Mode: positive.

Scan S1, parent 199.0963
71.0494|111 = C4H7O+
93.0699|305 = C7H9+
95.0491|1000 = C6H7O+
97.0648|202 = C6H9O+
99.0440|298 = C5H7O2+
107.0855|165 = C8H11+
109.0648|159 = C7H9O+
111.0804|273 = C7H11O+
121.0648|177 = C8H9O+
123.0440|136 = C7H7O2+
123.0804|298
135.0804|547
139.0753|317 = C8H11O2+
140.0468|107 = C7H8O3+•
153.0910|355 = C9H13O2+
163.0754|416 = C10H11O2+
181.0860|800 = C10H13O3+
199.0953|184 = C10H15O4+ precursor
What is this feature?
Likely formula C10H14O4 ([M+H]+, ion C10H15O4+). RT = 68 s

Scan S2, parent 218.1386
87.0441|360 = C4H7O2+
93.0700|256 = C7H9+
95.0492|438 = C6H7O+
95.0855|347 = C7H11+
97.0647|356 = C6H9O+
99.0441|248 = C5H7O2+
119.0856|338 = C9H11+
123.0805|957
125.0597|486 = C7H9O2+
135.0803|240
137.0597|336 = C8H9O2+
141.0909|258 = C8H13O2+
147.0805|249 = C10H11O+
153.0910|260 = C9H13O2+
165.0913|539 = C10H13O2+
181.0860|416
182.0894|413
183.1019|1000 = C10H15O3+
Which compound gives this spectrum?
Likely formula C10H16O4 ([M+NH4]+, ion C10H20NO4+). RT = 69 s

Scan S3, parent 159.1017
55.9349|171
67.0546|89 = C5H7+
71.0495|95 = C4H7O+
81.0700|618 = C6H9+
83.0493|105 = C5H7O+
95.0855|963 = C7H11+
96.0888|97
97.0648|1000 = C6H9O+
98.0681|128
99.0804|534 = C6H11O+
113.0961|738 = C7H13O+
113.9637|103
123.0804|641
125.0026|209
128.9507|179
135.9454|90
141.0910|761 = C8H13O2+
146.9614|124
Best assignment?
Likely formula C8H14O3 ([M+H]+, ion C8H15O3+). RT = 70 s

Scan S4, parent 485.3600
81.0697|36
84.0809|78 = C5H10N+
102.0914|1000 = C5H12NO+
103.0948|41
123.1166|55 = C9H15+
128.1071|66 = C7H14NO+
140.0686|91
162.0761|37
184.1697|498 = C11H22NO+
185.1728|43
202.1078|91 = C9H16NO4+
225.1106|23
302.1969|86 = C15H28NO5+
385.2692|66 = C20H37N2O5+
485.3587|622 = C26H49N2O6+ precursor
What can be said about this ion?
Likely formula C26H48N2O6 ([M+H]+, ion C26H49N2O6+). RT = 71 s.
Chance of each structure for C26H48N2O6 [M+H]+: 0.49 CC1(C)CC(OC(=O)CCC(=O)OC2CC(C)(C)N(CCO)C(C)(C)C2)CC(C)(C)N1CCO; 0.05 CCON1C(C)(C)CC(OC(=O)CCC(=O)OC2CC(C)(C)N(OCC)C(C)(C)C2)CC1(C)C; 0.46 not listed

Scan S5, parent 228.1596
70.0654|247
71.0494|185 = C4H7O+
85.0649|158 = C5H9O+
86.0965|234
93.0699|157 = C7H9+
95.0491|253 = C6H7O+
99.0441|334 = C5H7O2+
107.0855|187 = C8H11+
109.0648|548 = C7H9O+
109.1012|233 = C8H13+
116.0706|431
123.0805|1000
125.0597|169 = C7H9O2+
149.0963|227
151.0755|589 = C9H11O2+
151.1118|184 = C10H15O+
163.0755|165
165.0912|596 = C10H13O2+
Best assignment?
The ion is C12H22NO3+. RT = 72 s

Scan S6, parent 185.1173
81.0700|346 = C6H9+
85.0649|1000 = C5H9O+
93.0699|265 = C7H9+
95.0855|344 = C7H11+
97.0649|485 = C6H9O+
99.0441|270 = C5H7O2+
107.0855|696 = C8H11+
109.0648|909 = C7H9O+
111.0805|291 = C7H11O+
121.1012|357
123.0805|373
124.0838|361
125.0597|625 = C7H9O2+
125.0961|699
139.0755|287 = C8H11O2+
139.1117|308 = C9H15O+
149.0962|360
167.1067|774 = C10H15O2+
What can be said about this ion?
Likely formula C10H16O3 ([M+H]+, ion C10H17O3+). RT = 74 s.
Chance of each structure for C10H16O3 [M+H]+: 0.14 3-isopropenyl-6-oxoheptanoic acid, C=C(C)C(CCC(C)=O)CC(=O)O; 0.86 not listed

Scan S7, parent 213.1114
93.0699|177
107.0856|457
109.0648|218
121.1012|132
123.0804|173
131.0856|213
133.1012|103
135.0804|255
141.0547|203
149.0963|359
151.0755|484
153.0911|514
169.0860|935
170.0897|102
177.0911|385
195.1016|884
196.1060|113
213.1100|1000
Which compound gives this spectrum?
No confident match or formula. RT = 77 s

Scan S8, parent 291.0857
95.0492|29 = C6H7O+
119.0492|21 = C8H7O+
123.0441|509 = C7H7O2+
124.0474|42
139.0390|1000 = C7H7O3+
140.0424|74
147.0441|169 = C9H7O2+
151.0391|28 = C8H7O3+
151.0754|35
161.0598|47 = C10H9O2+
165.0548|170 = C9H9O3+
179.0704|34 = C10H11O3+
207.0653|82 = C11H11O4+
291.0858|44 = C15H15O6+ precursor
Identity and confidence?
[M+H]+ of epicatechin (C15H14O6); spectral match. Oc1cc(O)c2c(c1)OC(c1ccc(O)c(O)c1)C(O)C2 The isomer 3`,4,4`,5,7-Pentahydroxyflavan (Oc1cc(O)c2c(c1)OC(c1ccc(O)c(O)c1)CC2O) fits about as well. (Phenylpropanoids and polyketides > Flavonoids). RT = 78 s

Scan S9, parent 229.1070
55.0184|248 = C3H3O+
85.0650|112 = C5H9O+
95.0856|100 = C7H11+
99.0442|133 = C5H7O2+
109.0649|180 = C7H9O+
123.0806|237
125.0600|132 = C7H9O2+
137.0599|117 = C8H9O2+
141.0547|799 = C7H9O3+
151.0756|201 = C9H11O2+
165.0913|243 = C10H13O2+
183.1016|163 = C10H15O3+
193.0862|234 = C11H13O3+
193.1223|116
195.0654|1000 = C10H11O4+
211.0968|109 = C11H15O4+
213.0763|114 = C10H13O5+
229.1055|101 = C11H17O5+ precursor
Annotation?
Tentative composition C11H17O5+. RT = 79 s

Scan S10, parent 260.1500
83.0492|265 = C5H7O+
95.0492|1000 = C6H7O+
97.0648|342 = C6H9O+
99.0441|664 = C5H7O2+
104.1070|564
109.0648|376 = C7H9O+
111.0804|294 = C7H11O+
123.0804|545
127.0753|206 = C7H11O2+
139.0753|414 = C8H11O2+
149.0963|235
153.0911|526 = C9H13O2+
165.0910|268 = C10H13O2+
167.0703|454 = C9H11O3+
179.1068|300 = C11H15O2+
199.1116|252
207.1018|352 = C12H15O3+
225.1124|261 = C12H17O4+
What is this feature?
The ion is C12H22NO5+. RT = 84 s

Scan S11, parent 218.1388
93.0699|24
95.0855|31
99.0440|319 = C5H7O2+
119.0855|26
123.0804|75
125.0597|44 = C7H9O2+
127.0753|76 = C7H11O2+
137.0961|68 = C9H13O+
141.0909|49 = C8H13O2+
147.0803|30
155.1066|140 = C9H15O2+
165.0910|267 = C10H13O2+
166.0943|33
183.1015|1000 = C10H15O3+
184.1049|129
Identity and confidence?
Likely formula C10H16O4 ([M+NH4]+, ion C10H20NO4+). RT = 84 s.
Chance of each structure for C10H16O4 [M+NH4]+: 0.18 6,9-dioxo-decanoic acid, CC(=O)CCC(=O)CCCCC(=O)O; 0.82 not listed

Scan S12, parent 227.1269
71.0494|339 = C4H7O+
93.0699|315 = C7H9+
95.0492|378 = C6H7O+
99.0441|480 = C5H7O2+
107.0855|331 = C8H11+
109.0648|1000 = C7H9O+
109.1012|313 = C8H13+
111.0804|333 = C7H11O+
123.0804|469
125.0598|623 = C7H9O2+
127.0753|316 = C7H11O2+
149.0961|467
151.0755|756 = C9H11O2+
165.0911|661 = C10H13O2+
167.0704|400 = C9H11O3+
183.1016|756 = C10H15O3+
209.1172|319 = C12H17O3+
227.1263|735 = C12H19O4+ precursor
Best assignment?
Precursor ion composition C12H19O4+; no structure assigned. RT = 85 s

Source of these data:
Organism: Homo sapiens
Mass spectrometer: Q Exactive
Method: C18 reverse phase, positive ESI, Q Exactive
Time: day 7
Material: oral cavity swab
Extract: ethanol-water (9:1)
Keywords: SEED, untargeted metabolomics, fecal
